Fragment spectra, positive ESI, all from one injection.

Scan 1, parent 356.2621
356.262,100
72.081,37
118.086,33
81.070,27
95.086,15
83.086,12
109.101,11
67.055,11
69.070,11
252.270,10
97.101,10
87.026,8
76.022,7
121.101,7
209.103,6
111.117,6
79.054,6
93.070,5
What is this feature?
Ion C20H38NO2S+; neutral C20H37NO2S, RDBE 3; structure open. Elutes at 2.8 min.
Annotated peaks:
- 356.262 precursor
- 252.270 C17H34N+
- 121.101 C9H13+
- 118.086 C5H12NO2+
- 111.117 C8H15+
- 109.101 C8H13+
- 97.101 C7H13+
- 95.086 C7H11+
- 93.070 C7H9+
- 87.026 C4H7S+
- 83.086 C6H11+
- 81.070 C6H9+
- 79.054 C6H7+
- 76.022 C2H6NS+
- 72.081 C4H10N+
- 69.070 C5H9+
- 67.055 C5H7+

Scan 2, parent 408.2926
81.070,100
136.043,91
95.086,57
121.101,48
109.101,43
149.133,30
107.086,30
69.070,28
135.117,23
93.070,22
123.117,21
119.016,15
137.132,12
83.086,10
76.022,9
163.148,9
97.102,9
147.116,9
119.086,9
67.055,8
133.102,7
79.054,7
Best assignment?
Ion C24H42NO2S+, likely [M+H]+ of C24H41NO2S; structure open. Class: Prenol lipids. Elutes at 2.6 min.
Annotated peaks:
- 163.148 C12H19+
- 149.133 C11H17+
- 147.116 C11H15+
- 137.132 C10H17+
- 136.043 C4H10NO2S+
- 135.117 C10H15+
- 133.102 C10H13+
- 123.117 C9H15+
- 121.101 C9H13+
- 119.086 C9H11+
- 119.016 C4H7O2S+
- 109.101 C8H13+
- 107.086 C8H11+
- 97.102 C7H13+
- 95.086 C7H11+
- 93.070 C7H9+
- 83.086 C6H11+
- 81.070 C6H9+
- 79.054 C6H7+
- 76.022 C2H6NS+
- 69.070 C5H9+
- 67.055 C5H7+
Candidates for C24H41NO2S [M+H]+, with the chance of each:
- COC(=O)C(N)CSCC=C(C)CCC=C(C)CCC=C(C)CCC=C(C)C, p=0.37
- COC(=O)C(CS)NCC=C(C)CCC=C(C)CCC=C(C)CCC=C(C)C, p=0.04
- COC(=O)C(N)CSC(C=C(C)CCC=C(C)C)CC=C(C)CCC=C(C)C, p=0.03
- other, p=0.56

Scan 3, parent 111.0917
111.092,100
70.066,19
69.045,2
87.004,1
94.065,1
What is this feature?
Ion formula C6H11N2+; adduct and structure open. Elutes at 5.8 min.
Annotated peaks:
- 111.092 precursor
- 70.066 C4H8N+ (loss of C2H3N)
- 69.045 C3H5N2+ (loss of C3H6)

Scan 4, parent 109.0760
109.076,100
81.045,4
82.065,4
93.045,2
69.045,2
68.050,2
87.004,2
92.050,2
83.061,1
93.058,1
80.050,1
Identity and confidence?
Ion formula C6H9N2+; adduct and structure open. Elutes at 2.7 min.
Annotated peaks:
- 109.076 precursor
- 93.058 C6H7N+•
- 93.045 C5H5N2+ (loss of CH4)
- 92.050 C6H6N+ (loss of NH3)
- 83.061 C4H7N2+ (loss of C2H2)
- 82.065 C5H8N+ (loss of HCN)
- 81.045 C4H5N2+ (loss of C2H4)
- 80.050 C5H6N+ (loss of CH3N)
- 69.045 C3H5N2+ (loss of C3H4)
- 68.050 C4H6N+ (loss of C2H3N)

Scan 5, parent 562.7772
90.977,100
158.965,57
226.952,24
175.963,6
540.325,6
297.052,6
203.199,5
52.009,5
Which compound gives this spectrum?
No confident match or formula. Elutes at 3.2 min.

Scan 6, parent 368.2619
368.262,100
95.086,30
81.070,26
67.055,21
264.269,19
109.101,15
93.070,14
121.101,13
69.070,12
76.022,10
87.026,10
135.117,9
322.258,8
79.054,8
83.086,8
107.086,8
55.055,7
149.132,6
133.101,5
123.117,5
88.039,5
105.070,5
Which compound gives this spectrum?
Ion C21H38NO2S+, likely [M+H]+ of C21H37NO2S; structure open. Elutes at 2.7 min.
Annotated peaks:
- 368.262 precursor
- 322.258 C20H36NS+ (loss of CH2O2)
- 264.269 C18H34N+
- 149.132 C11H17+
- 135.117 C10H15+
- 133.101 C10H13+
- 123.117 C9H15+
- 121.101 C9H13+
- 109.101 C8H13+
- 107.086 C8H11+
- 105.070 C8H9+
- 95.086 C7H11+
- 93.070 C7H9+
- 88.039 C3H6NO2+
- 87.026 C4H7S+
- 83.086 C6H11+
- 81.070 C6H9+
- 79.054 C6H7+
- 76.022 C2H6NS+
- 69.070 C5H9+
- 67.055 C5H7+
- 55.055 C4H7+
Candidates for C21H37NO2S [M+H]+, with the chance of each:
- CCCCCC=CCC=CCCCCCCCC1NC(C(=O)O)CS1 (in silico), p=0.15
- other, p=0.85

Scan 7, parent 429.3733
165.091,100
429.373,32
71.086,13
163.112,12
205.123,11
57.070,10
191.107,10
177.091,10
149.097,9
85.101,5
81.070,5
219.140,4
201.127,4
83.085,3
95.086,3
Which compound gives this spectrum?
Ion formula C29H49O2+; adduct and structure open. Elutes at 3.0 min.
Annotated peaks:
- 429.373 precursor
- 205.123 C13H17O2+
- 191.107 C12H15O2+
- 177.091 C11H13O2+
- 165.091 C10H13O2+
- 163.112 C11H15O+
- 149.097 C10H13O+
- 85.101 C6H13+
- 81.070 C6H9+
- 71.086 C5H11+
- 57.070 C4H9+
Candidates, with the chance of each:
- Cc1c(C)c2c(c(C)c1O)C=CC(C)(CCCC(C)CCCC(C)CCCC(C)C)O2 as [M+H]+, p=0.12
- Tocopherylquinone, CC1=C(C)C(=O)C(CCC(C)(O)CCCC(C)CCCC(C)CCCC(C)C)=C(C)C1=O as [M+H-H2O]+, p=0.09
- Cc1c(C)c2c(c(C)c1O)CCC(C)(CCCC(C)CCCC(C)CCCC(C)(C)O)O2 as [M+H-H2O]+, p=0.04
- 13-hydroxy-alpha-tocopherol, Cc1c(C)c2c(c(C)c1O)CCC(C)(CCCC(C)CCCC(C)CCCC(C)CO)O2 as [M+H-H2O]+, p=0.03
- other, p=0.72

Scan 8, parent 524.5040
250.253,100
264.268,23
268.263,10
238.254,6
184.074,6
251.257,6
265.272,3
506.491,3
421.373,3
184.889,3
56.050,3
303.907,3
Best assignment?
Ion C33H66NO3+, likely [M+H]+ of C33H65NO3; structure open. Elutes at 3.8 min.
Annotated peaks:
- 268.263 C17H34NO+
- 264.268 C18H34N+
- 250.253 C17H32N+
- 238.254 C16H32N+

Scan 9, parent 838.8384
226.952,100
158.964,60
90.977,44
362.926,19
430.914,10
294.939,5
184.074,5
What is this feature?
Unassigned. Elutes at 5.7 min.

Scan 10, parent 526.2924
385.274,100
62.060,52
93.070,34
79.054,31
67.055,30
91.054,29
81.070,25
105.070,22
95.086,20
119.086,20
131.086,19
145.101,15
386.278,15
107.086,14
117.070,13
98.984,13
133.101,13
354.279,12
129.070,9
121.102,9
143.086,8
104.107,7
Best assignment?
Ion formula C27H45NO7P+; adduct and structure open. Elutes at 2.4 min.
Annotated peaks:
- 385.274 C25H37O3+
- 354.279 C24H36NO+
- 145.101 C11H13+
- 143.086 C11H11+
- 133.101 C10H13+
- 131.086 C10H11+
- 129.070 C10H9+
- 121.102 C9H13+
- 119.086 C9H11+
- 117.070 C9H9+
- 107.086 C8H11+
- 105.070 C8H9+
- 104.107 C5H14NO+
- 98.984 H4O4P+
- 95.086 C7H11+
- 93.070 C7H9+
- 91.054 C7H7+
- 81.070 C6H9+
- 79.054 C6H7+
- 67.055 C5H7+
- 62.060 C2H8NO+

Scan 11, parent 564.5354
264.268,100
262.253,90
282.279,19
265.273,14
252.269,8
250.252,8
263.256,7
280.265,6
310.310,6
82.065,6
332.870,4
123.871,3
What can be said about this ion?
[M+H]+ of Cer 36:2;O2, C36H69NO3 (rule-based lipid annotation). Elutes at 4.1 min.
Annotated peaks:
- 310.310 C20H40NO+
- 282.279 C18H36NO+
- 280.265 C18H34NO+
- 264.268 C18H34N+
- 262.253 C18H32N+
- 252.269 C17H34N+
- 250.252 C17H32N+
- 82.065 C5H8N+

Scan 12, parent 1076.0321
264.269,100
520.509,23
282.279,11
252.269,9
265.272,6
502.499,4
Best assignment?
Ion formula C68H135N2O6+; adduct and structure open. Class: Sphingolipids. Elutes at 4.1 min.
Annotated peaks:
- 502.499 C34H64NO+
- 282.279 C18H36NO+
- 264.269 C18H34N+
- 252.269 C17H34N+

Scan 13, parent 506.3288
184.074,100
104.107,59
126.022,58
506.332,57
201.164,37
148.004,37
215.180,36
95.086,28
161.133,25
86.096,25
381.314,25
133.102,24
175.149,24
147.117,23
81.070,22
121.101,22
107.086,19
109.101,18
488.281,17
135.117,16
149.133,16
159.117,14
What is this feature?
The ion is best explained as C29H48NO4S+. Elutes at 2.4 min.
Annotated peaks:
- 506.332 precursor
- 215.180 C16H23+
- 201.164 C15H21+
- 184.074 C9H12O4+•
- 175.149 C13H19+
- 161.133 C12H17+
- 159.117 C12H15+
- 149.133 C11H17+
- 147.117 C11H15+
- 135.117 C10H15+
- 133.102 C10H13+
- 126.022 C2H8NO3S+
- 121.101 C9H13+
- 109.101 C8H13+
- 107.086 C8H11+
- 104.107 C5H14NO+
- 95.086 C7H11+
- 86.096 C5H12N+
- 81.070 C6H9+

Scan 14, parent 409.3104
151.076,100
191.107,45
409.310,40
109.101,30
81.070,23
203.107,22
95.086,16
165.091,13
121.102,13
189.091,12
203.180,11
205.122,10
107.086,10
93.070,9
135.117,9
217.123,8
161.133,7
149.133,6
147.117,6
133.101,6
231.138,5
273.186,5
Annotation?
Ion formula C28H41O2+; adduct and structure open. Class: Prenol lipids. Elutes at 3.0 min.
Annotated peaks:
- 409.310 precursor
- 273.186 C18H25O2+
- 231.138 C15H19O2+
- 217.123 C14H17O2+
- 205.122 C13H17O2+
- 203.180 C15H23+
- 203.107 C13H15O2+
- 191.107 C12H15O2+
- 189.091 C12H13O2+
- 165.091 C10H13O2+
- 161.133 C12H17+
- 151.076 C9H11O2+
- 149.133 C11H17+
- 147.117 C11H15+
- 135.117 C10H15+
- 133.101 C10H13+
- 121.102 C9H13+
- 109.101 C8H13+
- 107.086 C8H11+
- 95.086 C7H11+
- 93.070 C7H9+
- 81.070 C6H9+
Candidates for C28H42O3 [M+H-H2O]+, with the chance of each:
- 13'-Hydroxy-gamma-tocotrienol, CC(=CCCC(C)=CCCC(C)=CCCC1(C)CCc2cc(O)c(C)c(C)c2O1)CO, p=0.13
- other, p=0.87

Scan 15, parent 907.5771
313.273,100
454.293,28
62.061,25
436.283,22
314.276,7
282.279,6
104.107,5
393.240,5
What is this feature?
Ion formula C42H89N2O14P2+; adduct and structure open. Elutes at 2.5 min.
Annotated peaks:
- 454.293 C21H45NO7P+
- 313.273 C19H37O3+
- 282.279 C18H36NO+
- 104.107 C5H14NO+
- 62.061 C2H8NO+

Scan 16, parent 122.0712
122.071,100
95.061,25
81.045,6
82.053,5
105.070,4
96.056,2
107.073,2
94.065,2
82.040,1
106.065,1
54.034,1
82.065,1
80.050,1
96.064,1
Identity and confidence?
Ion formula C6H8N3+; adduct and structure open. Elutes at 2.7 min.
Annotated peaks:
- 122.071 precursor
- 96.056 C4H6N3+ (loss of C2H2)
- 95.061 C5H7N2+ (loss of HCN)
- 82.040 C3H4N3+ (loss of C3H4)
- 81.045 C4H5N2+ (loss of C2H3N)

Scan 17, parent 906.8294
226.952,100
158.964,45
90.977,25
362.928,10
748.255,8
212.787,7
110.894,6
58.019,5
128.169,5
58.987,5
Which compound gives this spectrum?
No annotation. Elutes at 5.4 min.

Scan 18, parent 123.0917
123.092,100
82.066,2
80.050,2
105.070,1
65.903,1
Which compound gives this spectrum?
Ion formula C7H11N2+; adduct and structure open. Elutes at 3.0 min.
Annotated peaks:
- 123.092 precursor
- 82.066 C5H8N+ (loss of C2H3N)
- 80.050 C5H6N+ (loss of C2H5N)
